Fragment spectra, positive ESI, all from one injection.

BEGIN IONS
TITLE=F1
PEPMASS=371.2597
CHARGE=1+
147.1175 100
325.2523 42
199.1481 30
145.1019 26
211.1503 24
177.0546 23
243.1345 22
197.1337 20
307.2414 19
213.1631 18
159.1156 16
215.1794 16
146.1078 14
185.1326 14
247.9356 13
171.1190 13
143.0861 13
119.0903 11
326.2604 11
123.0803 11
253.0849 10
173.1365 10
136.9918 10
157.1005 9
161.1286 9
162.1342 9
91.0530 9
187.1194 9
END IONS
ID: The ion is C24H35O3+. It comes off at 334 s.
Fragment ions: 123.0803 = C8H11O+ | 143.0861 = C11H11+ | 145.1019 = C11H13+ | 147.1175 = C11H15+ | 157.1005 = C12H13+ | 177.0546 = C10H9O3+ | 185.1326 = C14H17+ | 197.1337 = C15H17+ | 199.1481 = C15H19+ | 213.1631 = C16H21+ | 215.1794 = C16H23+ | 307.2414 = C23H31+ (loss of CH2O2 + H2O) | 325.2523 = C23H33O+ (loss of CH2O2) | 326.2604 = C23H34O+•

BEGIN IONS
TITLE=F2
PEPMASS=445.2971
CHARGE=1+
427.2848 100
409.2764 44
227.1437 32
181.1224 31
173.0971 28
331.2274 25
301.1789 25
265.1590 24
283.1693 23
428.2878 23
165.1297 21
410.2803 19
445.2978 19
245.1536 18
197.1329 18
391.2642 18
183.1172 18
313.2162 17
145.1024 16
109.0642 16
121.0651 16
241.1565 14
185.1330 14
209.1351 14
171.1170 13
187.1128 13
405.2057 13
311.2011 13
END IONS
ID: The ion is C27H41O5+. It comes off at 344 s.
Fragment ions: 109.0642 = C7H9O+ | 121.0651 = C8H9O+ | 145.1024 = C11H13+ | 171.1170 = C13H15+ | 173.0971 = C12H13O+ | 181.1224 = C11H17O2+ | 183.1172 = C14H15+ | 185.1330 = C14H17+ | 187.1128 = C13H15O+ | 197.1329 = C15H17+ | 227.1437 = C16H19O+ | 245.1536 = C16H21O2+ | 283.1693 = C19H23O2+ | 301.1789 = C19H25O3+ | 311.2011 = C21H27O2+ | 313.2162 = C21H29O2+ | 331.2274 = C21H31O3+ | 391.2642 = C27H35O2+ (loss of 3 H2O) | 409.2764 = C27H37O3+ (loss of 2 H2O) | 427.2848 = C27H39O4+ (loss of H2O) | 445.2978 = precursor

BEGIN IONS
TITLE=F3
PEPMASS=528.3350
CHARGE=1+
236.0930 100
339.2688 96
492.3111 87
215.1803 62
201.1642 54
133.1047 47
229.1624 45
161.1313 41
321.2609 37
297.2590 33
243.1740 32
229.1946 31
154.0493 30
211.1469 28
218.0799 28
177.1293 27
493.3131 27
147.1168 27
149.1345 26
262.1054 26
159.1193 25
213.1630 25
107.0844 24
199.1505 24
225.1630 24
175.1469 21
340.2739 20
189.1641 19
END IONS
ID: C31H46NO6+; most likely C31H45NO6 as [M+H]+. No structure assigned. Likely class: Steroids and steroid derivatives. It comes off at 344 s.
Possible structures for C31H45NO6 [M+H]+ (probability): CC(CCC(=O)Nc1ccc(O)c(C(=O)O)c1)C1CCC2C3CCC4CC(O)CCC4(C)C3CC(O)C12C (in silico) (18%) | CC(CCC(=O)Nc1ccc(O)c(C(=O)O)c1)C1CCC2C3C(O)CC4CC(O)CCC4(C)C3CCC12C (6%) | not listed (76%)
Fragment ions: 147.1168 = C11H15+ | 154.0493 = C7H8NO3+ | 189.1641 = C14H21+ | 201.1642 = C15H21+ | 213.1630 = C16H21+ | 215.1803 = C16H23+ | 225.1630 = C17H21+ | 229.1946 = C17H25+ | 236.0930 = C12H14NO4+ | 243.1740 = C17H23O+ | 297.2590 = C22H33+ | 339.2688 = C24H35O+ | 492.3111 = C31H42NO4+ (loss of 2 H2O)

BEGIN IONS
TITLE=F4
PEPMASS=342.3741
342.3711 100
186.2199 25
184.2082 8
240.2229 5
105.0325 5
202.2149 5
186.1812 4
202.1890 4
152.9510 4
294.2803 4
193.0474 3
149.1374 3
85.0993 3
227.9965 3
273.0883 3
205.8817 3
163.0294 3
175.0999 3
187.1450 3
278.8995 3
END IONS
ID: Unknown. It comes off at 358 s.

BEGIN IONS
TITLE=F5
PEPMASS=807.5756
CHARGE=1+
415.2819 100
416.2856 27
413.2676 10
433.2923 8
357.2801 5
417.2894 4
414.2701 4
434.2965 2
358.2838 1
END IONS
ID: The ion is C48H80NaO8+. Likely class: Steroids and steroid derivatives. It comes off at 365 s.
Fragment ions: 357.2801 = C24H37O2+ | 415.2819 = C24H40NaO4+ | 433.2923 = C24H42NaO5+

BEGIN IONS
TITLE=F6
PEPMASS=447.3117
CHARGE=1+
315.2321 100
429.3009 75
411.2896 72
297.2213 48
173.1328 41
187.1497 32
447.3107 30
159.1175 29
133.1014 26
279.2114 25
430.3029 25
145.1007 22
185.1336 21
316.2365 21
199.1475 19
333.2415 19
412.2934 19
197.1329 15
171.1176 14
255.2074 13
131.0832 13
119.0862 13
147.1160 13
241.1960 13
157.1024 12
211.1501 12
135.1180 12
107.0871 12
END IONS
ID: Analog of Hecogenin (CC1CCC2(OC1)OC1CC3C4CCC5CC(O)CCC5(C)C4CC(=O)C3(C)C1C2C); mass difference +15.9949, +O. So [M+H]+ of C27H42O5. The scaffold is a hypothesis. It comes off at 366 s.
Fragment ions: 119.0862 = C9H11+ | 133.1014 = C10H13+ | 135.1180 = C10H15+ | 145.1007 = C11H13+ | 157.1024 = C12H13+ | 159.1175 = C12H15+ | 171.1176 = C13H15+ | 173.1328 = C13H17+ | 185.1336 = C14H17+ | 197.1329 = C15H17+ | 199.1475 = C15H19+ | 241.1960 = C18H25+ | 297.2213 = C21H29O+ | 315.2321 = C21H31O2+ | 333.2415 = C21H33O3+ | 411.2896 = C27H39O3+ (loss of 2 H2O) | 429.3009 = C27H41O4+ (loss of H2O) | 447.3107 = precursor

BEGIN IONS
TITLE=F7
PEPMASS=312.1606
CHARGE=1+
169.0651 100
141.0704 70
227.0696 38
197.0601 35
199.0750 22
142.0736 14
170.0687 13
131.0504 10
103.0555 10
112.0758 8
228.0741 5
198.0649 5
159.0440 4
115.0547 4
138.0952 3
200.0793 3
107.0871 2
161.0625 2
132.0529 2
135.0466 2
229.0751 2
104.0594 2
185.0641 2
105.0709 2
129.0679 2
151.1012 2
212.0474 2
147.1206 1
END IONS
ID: The ion is C19H22NO3+. Likely class: Benzodioxoles. It comes off at 367 s.
Fragment ions: 112.0758 = C6H10NO+ | 141.0704 = C11H9+ | 159.0440 = C10H7O2+ | 169.0651 = C12H9O+ | 197.0601 = C13H9O2+ | 199.0750 = C13H11O2+ | 227.0696 = C14H11O3+ (loss of C5H11N)

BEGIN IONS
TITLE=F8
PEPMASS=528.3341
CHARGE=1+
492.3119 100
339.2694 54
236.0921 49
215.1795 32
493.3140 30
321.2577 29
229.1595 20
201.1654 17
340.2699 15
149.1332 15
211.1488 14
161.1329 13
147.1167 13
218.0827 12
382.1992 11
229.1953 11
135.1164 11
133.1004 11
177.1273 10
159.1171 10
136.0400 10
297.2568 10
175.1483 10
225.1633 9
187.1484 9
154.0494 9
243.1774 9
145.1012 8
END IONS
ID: C31H46NO6+; most likely C31H45NO6 as [M+H]+. No structure assigned. Likely class: Steroids and steroid derivatives. It comes off at 383 s.
Possible structures for C31H45NO6 [M+H]+ (probability): CC(CCC(=O)Nc1ccc(O)c(C(=O)O)c1)C1CCC2C3CCC4CC(O)CCC4(C)C3CC(O)C12C (in silico) (18%) | CC(CCC(=O)Nc1ccc(O)c(C(=O)O)c1)C1CCC2C3C(O)CC4CC(O)CCC4(C)C3CCC12C (6%) | not listed (76%)
Fragment ions: 135.1164 = C10H15+ | 136.0400 = C7H6NO2+ | 145.1012 = C11H13+ | 147.1167 = C11H15+ | 149.1332 = C11H17+ | 154.0494 = C7H8NO3+ | 159.1171 = C12H15+ | 161.1329 = C12H17+ | 175.1483 = C13H19+ | 177.1273 = C12H17O+ | 187.1484 = C14H19+ | 211.1488 = C16H19+ | 215.1795 = C16H23+ | 218.0827 = C12H12NO3+ | 225.1633 = C17H21+ | 229.1595 = C16H21O+ | 229.1953 = C17H25+ | 236.0921 = C12H14NO4+ | 297.2568 = C22H33+ | 321.2577 = C24H33+ | 339.2694 = C24H35O+ | 492.3119 = C31H42NO4+ (loss of 2 H2O)

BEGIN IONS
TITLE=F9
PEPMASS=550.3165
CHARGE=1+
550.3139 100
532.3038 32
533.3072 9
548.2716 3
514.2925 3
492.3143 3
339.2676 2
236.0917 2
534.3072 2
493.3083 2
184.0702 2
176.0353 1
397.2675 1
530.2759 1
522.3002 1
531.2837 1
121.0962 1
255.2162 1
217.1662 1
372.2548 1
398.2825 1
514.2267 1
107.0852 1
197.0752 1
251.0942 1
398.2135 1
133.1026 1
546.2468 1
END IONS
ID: C31H45NNaO6+; most likely C31H45NO6 as [M+Na]+. No structure assigned. Likely class: Steroids and steroid derivatives. It comes off at 385 s.
Possible structures for C31H45NO6 [M+Na]+ (probability): CC(CCC(=O)Nc1ccc(O)c(C(=O)O)c1)C1CCC2C3C(O)CC4CC(O)CCC4(C)C3CCC12C (11%) | CC(CCC(=O)Nc1ccc(O)c(C(=O)O)c1)C1CCC2C3CCC4CC(O)CCC4(C)C3CC(O)C12C (in silico) (11%) | CC(CCC(=O)c1ccc(O)c(C(=O)O)c1N)C1CCC2C3C(O)CC4CC(O)CCC4(C)C3CCC12C (3%) | not listed (75%)
Fragment ions: 176.0353 = C9H6NO3+ | 236.0917 = C12H14NO4+ | 492.3143 = C31H42NO4+ (loss of H3NaO2) | 532.3038 = C31H43NNaO5+ (loss of H2O) | 550.3139 = precursor

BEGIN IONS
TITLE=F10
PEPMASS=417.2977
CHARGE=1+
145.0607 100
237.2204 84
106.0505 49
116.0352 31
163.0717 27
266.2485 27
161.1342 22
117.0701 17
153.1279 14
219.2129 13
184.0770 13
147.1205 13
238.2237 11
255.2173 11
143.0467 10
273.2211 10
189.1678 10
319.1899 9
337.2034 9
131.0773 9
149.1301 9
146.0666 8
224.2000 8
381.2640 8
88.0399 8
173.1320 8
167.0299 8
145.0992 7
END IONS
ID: Tentative composition C21H41N2O6+. It comes off at 396 s.
Fragment ions: 88.0399 = C3H6NO2+ | 106.0505 = C3H8NO3+ | 116.0352 = C4H6NO3+ | 117.0701 = C9H9+ | 145.0607 = C5H9N2O3+ | 153.1279 = C10H17O+ | 163.0717 = C5H11N2O4+ | 167.0299 = C3H7N2O6+ | 173.1320 = C13H17+ | 184.0770 = C12H10NO+ | 224.2000 = C14H26NO+ | 237.2204 = C16H29O+ | 266.2485 = C17H32NO+ | 273.2211 = C19H29O+

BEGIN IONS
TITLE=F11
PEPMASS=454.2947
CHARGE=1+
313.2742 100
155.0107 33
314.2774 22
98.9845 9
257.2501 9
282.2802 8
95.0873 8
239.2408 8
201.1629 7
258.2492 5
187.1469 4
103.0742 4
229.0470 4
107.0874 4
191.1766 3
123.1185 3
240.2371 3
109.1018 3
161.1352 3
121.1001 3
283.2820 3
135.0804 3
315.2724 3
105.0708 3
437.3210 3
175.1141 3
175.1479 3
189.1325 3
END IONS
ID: LPE 16:0, C21H44NO7P, [M+H]+; lysophosphatidylethanolamine by its class-specific fragments. It comes off at 403 s.
Fragment ions: 98.9845 = H4O4P+ | 155.0107 = C3H8O5P+ | 282.2802 = C18H36NO+ | 313.2742 = C19H37O3+

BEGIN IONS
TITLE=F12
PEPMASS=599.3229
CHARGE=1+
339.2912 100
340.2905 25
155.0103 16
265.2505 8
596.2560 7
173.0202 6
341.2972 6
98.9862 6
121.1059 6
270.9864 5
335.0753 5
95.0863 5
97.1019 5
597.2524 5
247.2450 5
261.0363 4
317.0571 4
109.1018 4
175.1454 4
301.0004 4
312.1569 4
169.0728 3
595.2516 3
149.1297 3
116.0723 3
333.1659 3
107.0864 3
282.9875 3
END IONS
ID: C27H52O12P+; most likely C27H51O12P as [M+H]+. No structure assigned. Likely class: Glycerophospholipids. It comes off at 404 s.
Fragment ions: 95.0863 = C7H11+ | 97.1019 = C7H13+ | 109.1018 = C8H13+ | 155.0103 = C3H8O5P+ | 261.0363 = C6H14O9P+ | 317.0571 = C16H14O5P+ | 335.0753 = C9H20O11P+ | 339.2912 = C21H39O3+

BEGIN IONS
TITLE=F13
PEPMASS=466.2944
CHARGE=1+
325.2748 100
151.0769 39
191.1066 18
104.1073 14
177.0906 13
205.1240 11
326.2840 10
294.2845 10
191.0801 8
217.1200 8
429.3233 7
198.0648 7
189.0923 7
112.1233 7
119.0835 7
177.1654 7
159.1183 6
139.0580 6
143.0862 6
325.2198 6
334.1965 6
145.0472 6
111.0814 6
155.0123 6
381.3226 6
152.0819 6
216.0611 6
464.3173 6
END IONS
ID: Lipid: LPE 17:1 (C22H44NO7P, [M+H]+). It comes off at 407 s.
Fragment ions: 111.0814 = C7H11O+ | 143.0862 = C11H11+ | 177.0906 = C11H13O2+ | 189.0923 = C12H13O2+ | 191.1066 = C12H15O2+ | 325.2748 = C20H37O3+

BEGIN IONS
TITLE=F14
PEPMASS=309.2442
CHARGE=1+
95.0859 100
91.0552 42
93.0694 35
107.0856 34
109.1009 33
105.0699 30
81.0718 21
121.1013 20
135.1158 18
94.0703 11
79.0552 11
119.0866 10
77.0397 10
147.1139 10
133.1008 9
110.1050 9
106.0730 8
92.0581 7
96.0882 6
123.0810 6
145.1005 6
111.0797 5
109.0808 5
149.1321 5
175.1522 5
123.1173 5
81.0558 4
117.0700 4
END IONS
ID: The ion is C19H33O3+. It comes off at 418 s.
Fragment ions: 79.0552 = C6H7+ | 91.0552 = C7H7+ | 93.0694 = C7H9+ | 95.0859 = C7H11+ | 105.0699 = C8H9+ | 107.0856 = C8H11+ | 109.1009 = C8H13+ | 111.0797 = C7H11O+ | 119.0866 = C9H11+ | 121.1013 = C9H13+ | 123.0810 = C8H11O+ | 123.1173 = C9H15+ | 133.1008 = C10H13+ | 145.1005 = C11H13+ | 149.1321 = C11H17+

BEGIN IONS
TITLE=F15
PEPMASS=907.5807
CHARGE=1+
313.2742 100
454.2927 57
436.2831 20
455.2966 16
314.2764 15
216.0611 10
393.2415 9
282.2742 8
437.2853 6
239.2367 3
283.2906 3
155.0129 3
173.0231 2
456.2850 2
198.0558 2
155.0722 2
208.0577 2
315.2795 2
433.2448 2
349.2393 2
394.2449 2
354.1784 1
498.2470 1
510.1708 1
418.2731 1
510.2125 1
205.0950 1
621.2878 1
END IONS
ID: The ion is C42H89N2O14P2+. Likely class: Glycerophospholipids. It comes off at 420 s.
Fragment ions: 313.2742 = C19H37O3+ | 454.2927 = C21H45NO7P+

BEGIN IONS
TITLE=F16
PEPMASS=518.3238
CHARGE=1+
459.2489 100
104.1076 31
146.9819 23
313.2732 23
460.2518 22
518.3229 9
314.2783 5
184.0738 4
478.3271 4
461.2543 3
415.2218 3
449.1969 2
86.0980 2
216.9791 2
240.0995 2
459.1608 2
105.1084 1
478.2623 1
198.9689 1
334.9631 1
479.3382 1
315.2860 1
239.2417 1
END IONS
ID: Tentative: LPC 16:0 (C24H50NO7P, [M+Na]+). (lysophosphatidylcholine). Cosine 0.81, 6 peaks. It comes off at 423 s.
Fragment ions: 104.1076 = C5H14NO+ | 146.9819 = C2H5NaO4P+ | 313.2732 = C19H37O3+ | 415.2218 = C19H37NaO6P+ | 459.2489 = C21H41NaO7P+ (loss of C3H9N) | 518.3229 = precursor

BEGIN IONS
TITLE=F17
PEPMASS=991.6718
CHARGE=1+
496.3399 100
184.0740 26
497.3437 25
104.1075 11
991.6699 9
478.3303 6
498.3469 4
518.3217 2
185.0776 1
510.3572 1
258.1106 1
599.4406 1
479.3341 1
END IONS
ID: The ion is C48H101N2O14P2+. Likely class: Glycerophospholipids. It comes off at 425 s.
Fragment ions: 104.1075 = C5H14NO+ | 184.0740 = C5H15NO4P+ | 496.3399 = C24H51NO7P+ | 991.6699 = precursor

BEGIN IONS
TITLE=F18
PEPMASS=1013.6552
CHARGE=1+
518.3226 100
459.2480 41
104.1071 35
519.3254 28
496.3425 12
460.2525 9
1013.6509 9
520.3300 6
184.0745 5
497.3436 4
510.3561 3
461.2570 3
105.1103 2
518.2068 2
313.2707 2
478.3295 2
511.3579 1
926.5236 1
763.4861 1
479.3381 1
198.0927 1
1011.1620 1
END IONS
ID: The ion is C48H100N2NaO14P2+. Likely class: Glycerophospholipids. It comes off at 425 s.
Fragment ions: 104.1071 = C5H14NO+ | 1013.6509 = precursor

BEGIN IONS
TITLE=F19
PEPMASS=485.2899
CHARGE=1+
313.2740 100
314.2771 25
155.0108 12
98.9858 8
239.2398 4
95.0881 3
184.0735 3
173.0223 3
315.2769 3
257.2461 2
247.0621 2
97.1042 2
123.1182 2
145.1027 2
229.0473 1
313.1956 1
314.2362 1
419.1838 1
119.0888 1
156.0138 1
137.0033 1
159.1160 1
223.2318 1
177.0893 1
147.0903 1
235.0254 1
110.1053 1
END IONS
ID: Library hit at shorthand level: LPG 16:0 | C22H45O9P | [M+H]+. (lysophosphatidylglycerol). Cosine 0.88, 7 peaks. It comes off at 426 s.
Fragment ions: 155.0108 = C3H8O5P+ | 313.2740 = C19H37O3+

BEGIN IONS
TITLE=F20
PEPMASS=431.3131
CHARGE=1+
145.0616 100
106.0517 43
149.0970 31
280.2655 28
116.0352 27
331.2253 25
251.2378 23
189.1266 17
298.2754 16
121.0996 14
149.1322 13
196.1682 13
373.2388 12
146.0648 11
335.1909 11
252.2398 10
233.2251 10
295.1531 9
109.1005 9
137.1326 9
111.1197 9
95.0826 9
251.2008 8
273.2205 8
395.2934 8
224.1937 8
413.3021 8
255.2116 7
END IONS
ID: C22H43N2O6+; most likely C22H42N2O6 as [M+H]+. No structure assigned. Likely class: Carboxylic acids and derivatives. It comes off at 431 s.
Possible structures for C22H42N2O6 [M+H]+ (probability): N-3-hydroxy-13-methyl-hexadecanoyl glycyl-serine, CC(C)CCCCCCCCCCCC(O)CC(=O)NCC(=O)NC(CO)C(=O)O (30%) | CCCCCCCCCCCCCCC(O)CC(=O)NCC(=O)NC(CO)C(=O)O (in silico) (5%) | not listed (65%)
Fragment ions: 109.1005 = C8H13+ | 116.0352 = C4H6NO3+ | 137.1326 = C10H17+ | 145.0616 = C5H9N2O3+ | 149.0970 = C10H13O+ | 149.1322 = C11H17+ | 251.2008 = C16H27O2+ | 251.2378 = C17H31O+ | 255.2116 = C19H27+ | 273.2205 = C19H29O+ | 280.2655 = C18H34NO+ | 298.2754 = C18H36NO2+ | 395.2934 = C22H39N2O4+ (loss of 2 H2O) | 413.3021 = C22H41N2O5+ (loss of H2O)

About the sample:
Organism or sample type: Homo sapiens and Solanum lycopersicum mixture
Mass spectrometer: maXis
Preparation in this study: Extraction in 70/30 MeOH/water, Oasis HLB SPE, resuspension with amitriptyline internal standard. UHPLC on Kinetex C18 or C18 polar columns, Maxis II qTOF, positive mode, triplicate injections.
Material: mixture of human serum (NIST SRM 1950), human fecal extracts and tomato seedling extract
Serum percent: 20
Extract: 70/30 methanol/water, SPE Oasis HLB
Dataset: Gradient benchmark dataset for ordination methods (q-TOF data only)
